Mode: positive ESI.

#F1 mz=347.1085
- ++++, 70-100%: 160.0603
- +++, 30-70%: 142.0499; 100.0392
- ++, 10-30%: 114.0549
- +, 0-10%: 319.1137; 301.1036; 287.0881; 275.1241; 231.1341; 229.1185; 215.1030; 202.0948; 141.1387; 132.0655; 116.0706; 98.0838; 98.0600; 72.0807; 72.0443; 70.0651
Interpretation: Ion formula probably C13H19N2O9+. (p = 0.56). RT 71 s.
Fragment ions: 72.0807 = C4H10N+ | 100.0392 = C4H6NO2+ | 114.0549 = C5H8NO2+ | 116.0706 = C5H10NO2+ | 132.0655 = C5H10NO3+ | 142.0499 = C6H8NO3+ | 160.0603 = C6H10NO4+ | 229.1185 = C10H17N2O4+ | 319.1137 = C12H19N2O8+ (loss of CO)

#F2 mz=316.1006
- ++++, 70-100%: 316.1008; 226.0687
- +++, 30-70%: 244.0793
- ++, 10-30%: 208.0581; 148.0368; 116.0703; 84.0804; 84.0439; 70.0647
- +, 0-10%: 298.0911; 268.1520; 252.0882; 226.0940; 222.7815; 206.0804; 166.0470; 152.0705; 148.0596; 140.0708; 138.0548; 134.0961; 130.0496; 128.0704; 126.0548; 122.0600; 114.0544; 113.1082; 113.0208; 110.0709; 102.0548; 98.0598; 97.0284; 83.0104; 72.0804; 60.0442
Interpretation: Level 3: C11H19NO8 | [M+Na]+ | N-Acetylmuramic Acid or isomer | CC(=O)NC1C(O)OC(CO)C(O)C1OC(C)C(=O)O. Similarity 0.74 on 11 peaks. RT 71 s.
Fragment ions: 60.0442 = C2H6NO+ | 83.0104 = C2H4NaO2+ | 84.0439 = C4H6NO+ | 113.0208 = C3H6NaO3+ | 126.0548 = C6H8NO2+ | 138.0548 = C7H8NO2+ | 148.0368 = C6H7NNaO2+ | 166.0470 = C6H9NNaO3+ | 208.0581 = C8H11NNaO4+ | 226.0687 = C8H13NNaO5+ (loss of C3H6O3) | 244.0793 = C8H15NNaO6+ (loss of C3H4O2) | 316.1008 = precursor

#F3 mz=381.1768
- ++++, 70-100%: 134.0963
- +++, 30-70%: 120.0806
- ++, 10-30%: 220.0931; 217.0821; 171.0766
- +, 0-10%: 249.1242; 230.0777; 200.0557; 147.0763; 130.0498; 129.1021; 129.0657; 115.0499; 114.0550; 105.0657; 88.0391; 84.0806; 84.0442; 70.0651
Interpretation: Likely formula C17H24N4O6 ([M+H]+, ion C17H25N4O6+). (p = 0.94). RT 72 s.
Fragment ions: 120.0806 = C8H10N+ | 129.0657 = C5H9N2O2+ | 130.0498 = C5H8NO3+ | 134.0963 = C9H12N+ | 171.0766 = C7H11N2O3+ | 200.0557 = C8H10NO5+ | 217.0821 = C8H13N2O5+ | 220.0931 = C7H14N3O5+

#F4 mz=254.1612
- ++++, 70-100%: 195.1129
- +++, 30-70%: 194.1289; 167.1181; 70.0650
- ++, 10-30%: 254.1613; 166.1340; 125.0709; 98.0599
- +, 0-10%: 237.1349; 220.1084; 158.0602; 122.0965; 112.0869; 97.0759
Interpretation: Ion formula C11H20N5O2+; adduct and structure open. Likely class: Carboxylic acids and derivatives. (p = 1.00). RT 74 s.
Fragment ions: 70.0650 = C4H8N+ | 97.0759 = C5H9N2+ | 98.0599 = C5H8NO+ | 112.0869 = C5H10N3+ | 125.0709 = C6H9N2O+ | 166.1340 = C9H16N3+ (loss of C2H4N2O2) | 167.1181 = C9H15N2O+ (loss of C2H5N3O) | 194.1289 = C10H16N3O+ (loss of CH4N2O) | 195.1129 = C10H15N2O2+ (loss of CH5N3) | 254.1613 = precursor

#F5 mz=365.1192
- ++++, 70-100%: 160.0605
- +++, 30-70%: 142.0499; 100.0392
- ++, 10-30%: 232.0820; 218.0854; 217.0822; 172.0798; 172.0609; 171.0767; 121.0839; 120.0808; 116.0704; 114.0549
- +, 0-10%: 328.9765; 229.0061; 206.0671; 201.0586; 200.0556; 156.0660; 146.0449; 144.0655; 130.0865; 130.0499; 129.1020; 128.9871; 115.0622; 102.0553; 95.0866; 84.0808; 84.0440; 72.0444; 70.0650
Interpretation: Likely formula C13H20N2O10 ([M+H]+, ion C13H21N2O10+). (p = 0.93). RT 74 s.
Fragment ions: 70.0650 = C4H8N+ | 72.0444 = C3H6NO+ | 84.0440 = C4H6NO+ | 84.0808 = C5H10N+ | 100.0392 = C4H6NO2+ | 102.0553 = C4H8NO2+ | 114.0549 = C5H8NO2+ | 116.0704 = C5H10NO2+ | 120.0808 = C8H10N+ | 129.1020 = C6H13N2O+ | 130.0499 = C5H8NO3+ | 130.0865 = C6H12NO2+ | 142.0499 = C6H8NO3+ | 144.0655 = C6H10NO3+ | 146.0449 = C5H8NO4+ | 160.0605 = C6H10NO4+ | 171.0767 = C7H11N2O3+ | 172.0609 = C7H10NO4+ | 200.0556 = C8H10NO5+ | 217.0822 = C8H13N2O5+ | 232.0820 = C9H14NO6+

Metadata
Source: Amycolatopsis japonicum
Acquired on: Orbitrap ID-X
Preparation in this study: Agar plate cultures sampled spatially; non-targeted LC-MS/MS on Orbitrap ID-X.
Setting: agar plate
Title: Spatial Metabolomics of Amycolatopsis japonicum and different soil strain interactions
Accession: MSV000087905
